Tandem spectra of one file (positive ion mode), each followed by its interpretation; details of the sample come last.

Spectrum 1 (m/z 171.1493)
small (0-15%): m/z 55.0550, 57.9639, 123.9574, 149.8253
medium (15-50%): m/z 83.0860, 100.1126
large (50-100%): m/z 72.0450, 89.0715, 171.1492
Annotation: Main product ions: 100.1126 C6H14N+, 89.0715 C3H9N2O+, 83.0860 C6H11+, 72.0450 C3H6NO+. C9H19N2O+; most likely C9H18N2O as [M+H]+. No structure assigned. Observed at 7.9 min.

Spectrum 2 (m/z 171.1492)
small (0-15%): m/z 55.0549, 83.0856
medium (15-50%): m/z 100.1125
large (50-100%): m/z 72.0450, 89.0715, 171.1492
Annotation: C9H19N2O+; most likely C9H18N2O as [M+H]+. No structure assigned. Observed at 7.5 min.

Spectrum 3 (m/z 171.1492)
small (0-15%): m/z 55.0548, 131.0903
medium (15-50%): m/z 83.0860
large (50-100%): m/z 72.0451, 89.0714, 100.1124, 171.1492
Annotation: C9H19N2O+; most likely C9H18N2O as [M+H]+. No structure assigned. Observed at 6.8 min.

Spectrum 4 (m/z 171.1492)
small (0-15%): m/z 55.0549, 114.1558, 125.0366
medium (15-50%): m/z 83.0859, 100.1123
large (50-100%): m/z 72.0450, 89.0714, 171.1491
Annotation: Assigned ions: 89.0714 C3H9N2O+, 72.0450 C3H6NO+. C9H19N2O+; most likely C9H18N2O as [M+H]+. No structure assigned. Observed at 7.2 min.

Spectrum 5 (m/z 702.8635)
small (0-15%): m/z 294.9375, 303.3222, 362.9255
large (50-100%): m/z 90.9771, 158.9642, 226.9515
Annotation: No confident match or formula. Observed at 8.2 min.

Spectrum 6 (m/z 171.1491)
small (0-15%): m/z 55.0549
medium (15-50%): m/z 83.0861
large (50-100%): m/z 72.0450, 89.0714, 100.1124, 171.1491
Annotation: C9H19N2O+; most likely C9H18N2O as [M+H]+. No structure assigned. Observed at 6.7 min.

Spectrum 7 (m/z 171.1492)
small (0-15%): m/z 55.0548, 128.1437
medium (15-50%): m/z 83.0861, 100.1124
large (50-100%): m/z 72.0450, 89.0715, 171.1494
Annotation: Assigned ions: 100.1124 C6H14N+, 89.0715 C3H9N2O+, 83.0861 C6H11+, 72.0450 C3H6NO+. C9H19N2O+; most likely C9H18N2O as [M+H]+. No structure assigned. Observed at 7.2 min.

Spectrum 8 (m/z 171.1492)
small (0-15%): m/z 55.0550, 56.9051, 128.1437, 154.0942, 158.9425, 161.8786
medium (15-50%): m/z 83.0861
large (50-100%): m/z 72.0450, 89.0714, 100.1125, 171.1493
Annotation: C9H19N2O+; most likely C9H18N2O as [M+H]+. No structure assigned. Observed at 7.1 min.

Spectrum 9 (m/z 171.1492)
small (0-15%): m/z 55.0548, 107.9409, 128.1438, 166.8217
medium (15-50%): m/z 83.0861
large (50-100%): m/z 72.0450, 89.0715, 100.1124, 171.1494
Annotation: C9H19N2O+; most likely C9H18N2O as [M+H]+. No structure assigned. Observed at 6.6 min.

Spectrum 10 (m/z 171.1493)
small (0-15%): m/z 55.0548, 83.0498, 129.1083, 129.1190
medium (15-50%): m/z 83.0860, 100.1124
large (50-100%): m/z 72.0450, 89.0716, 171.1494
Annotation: C9H19N2O+; most likely C9H18N2O as [M+H]+. No structure assigned. Observed at 7.9 min.

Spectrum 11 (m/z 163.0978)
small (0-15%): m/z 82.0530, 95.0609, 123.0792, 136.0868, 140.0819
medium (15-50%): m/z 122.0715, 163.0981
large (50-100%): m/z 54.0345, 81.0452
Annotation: Fragment formulas: 81.0452 C4H5N2+, 54.0345 C3H4N+. Composition C8H11N4+; not identified further. Observed at 7.8 min.

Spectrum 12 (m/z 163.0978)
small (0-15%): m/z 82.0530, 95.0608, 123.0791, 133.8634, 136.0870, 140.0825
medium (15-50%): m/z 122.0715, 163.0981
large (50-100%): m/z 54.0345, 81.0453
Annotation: Composition C8H11N4+; not identified further. Observed at 8.1 min.

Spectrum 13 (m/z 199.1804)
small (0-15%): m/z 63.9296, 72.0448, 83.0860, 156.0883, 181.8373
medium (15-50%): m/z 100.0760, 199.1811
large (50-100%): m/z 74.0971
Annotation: Composition C11H23N2O+; not identified further. Likely class: Organic carbonic acids and derivatives. Possibly formed in the source. Observed at 6.4 min.

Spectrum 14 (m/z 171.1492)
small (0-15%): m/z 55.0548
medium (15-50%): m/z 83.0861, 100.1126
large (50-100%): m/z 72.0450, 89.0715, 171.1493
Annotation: C9H19N2O+; most likely C9H18N2O as [M+H]+. No structure assigned. Observed at 7.6 min.
Possible structures for C9H18N2O [M+H]+ (probability): 3-Cyclohexyl-1,1-dimethylurea, CN(C)C(=O)NC1CCCCC1 0.23; 1-ethyl-3-(3-methylcyclopentyl)urea, CCNC(=O)NC1CCC(C)C1 0.04; not listed 0.73

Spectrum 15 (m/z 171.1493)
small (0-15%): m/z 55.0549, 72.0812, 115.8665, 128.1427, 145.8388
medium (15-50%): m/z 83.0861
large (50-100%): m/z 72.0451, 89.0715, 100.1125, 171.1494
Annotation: Main product ions: 100.1125 C6H14N+, 89.0715 C3H9N2O+, 83.0861 C6H11+, 72.0812 C4H10N+, 72.0451 C3H6NO+, 55.0549 C4H7+. C9H19N2O+; most likely C9H18N2O as [M+H]+. No structure assigned. Observed at 6.9 min.

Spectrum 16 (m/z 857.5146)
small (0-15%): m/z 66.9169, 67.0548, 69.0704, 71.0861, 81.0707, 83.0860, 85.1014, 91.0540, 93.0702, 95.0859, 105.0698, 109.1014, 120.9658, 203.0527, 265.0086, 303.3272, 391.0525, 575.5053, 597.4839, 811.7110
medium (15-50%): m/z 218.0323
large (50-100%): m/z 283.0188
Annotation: Fragment formulas: 575.5053 C37H67O4+, 283.0188 C6H13NaO9P+, 95.0859 C7H11+, 81.0707 C6H9+, 71.0861 C5H11+, 67.0548 C5H7+. C43H79NaO13P+; most likely C43H79O13P as [M+Na]+. No structure assigned. Likely class: Glycerophospholipids. Observed at 8.1 min.

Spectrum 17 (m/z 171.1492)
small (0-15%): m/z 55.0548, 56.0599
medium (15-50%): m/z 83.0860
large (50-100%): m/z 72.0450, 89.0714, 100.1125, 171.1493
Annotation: C9H19N2O+; most likely C9H18N2O as [M+H]+. No structure assigned. Observed at 7.0 min.

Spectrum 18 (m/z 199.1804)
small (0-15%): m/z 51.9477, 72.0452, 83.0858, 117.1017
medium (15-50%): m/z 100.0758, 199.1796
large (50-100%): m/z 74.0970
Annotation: C11H23N2O+; most likely C11H22N2O as [M+H]+. No structure assigned. Likely class: Organic carbonic acids and derivatives. Observed at 6.7 min.
Possible structures for C11H22N2O [M+H]+ (probability): 3-cyclohexyl-1,1-diethylurea, CCN(CC)C(=O)NC1CCCCC1 0.20; not listed 0.80

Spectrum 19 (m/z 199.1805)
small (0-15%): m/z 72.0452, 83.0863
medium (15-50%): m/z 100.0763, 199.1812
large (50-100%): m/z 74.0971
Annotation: Assigned ions: 100.0763 C5H10NO+, 83.0863 C6H11+, 74.0971 C4H12N+, 72.0452 C3H6NO+. C11H23N2O+; most likely C11H22N2O as [M+H]+. No structure assigned. Likely class: Organic carbonic acids and derivatives. Observed at 6.8 min.
Possible structures for C11H22N2O [M+H]+ (probability): 3-cyclohexyl-1,1-diethylurea, CCN(CC)C(=O)NC1CCCCC1 0.20; not listed 0.80

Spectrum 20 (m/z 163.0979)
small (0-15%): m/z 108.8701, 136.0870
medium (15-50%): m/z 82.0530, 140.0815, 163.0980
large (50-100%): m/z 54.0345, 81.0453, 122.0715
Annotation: Composition C8H11N4+; not identified further. Observed at 7.4 min.

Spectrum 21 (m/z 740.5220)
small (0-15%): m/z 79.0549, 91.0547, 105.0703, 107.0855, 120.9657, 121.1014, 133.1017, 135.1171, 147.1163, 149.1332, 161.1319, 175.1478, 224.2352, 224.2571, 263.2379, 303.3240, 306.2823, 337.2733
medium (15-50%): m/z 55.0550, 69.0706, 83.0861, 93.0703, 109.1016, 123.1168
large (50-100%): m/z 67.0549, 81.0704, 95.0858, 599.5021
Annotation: Fragments are those of a phosphatidylethanolamine. Mass fits PE 36:4, C41H74NO8P, as [M+H]+. Observed at 7.2 min.

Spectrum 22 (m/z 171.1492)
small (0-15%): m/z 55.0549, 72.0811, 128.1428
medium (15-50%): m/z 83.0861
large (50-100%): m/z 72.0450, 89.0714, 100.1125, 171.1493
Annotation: C9H19N2O+; most likely C9H18N2O as [M+H]+. No structure assigned. Observed at 6.5 min.

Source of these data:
Listed for the study as a whole: Botrytis cinerea, Bacillus subtilis
Mass spectrometer: Q Exactive HF
Method: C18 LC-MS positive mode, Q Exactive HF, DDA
Dataset: Botrytis-Bacillus - Interaction
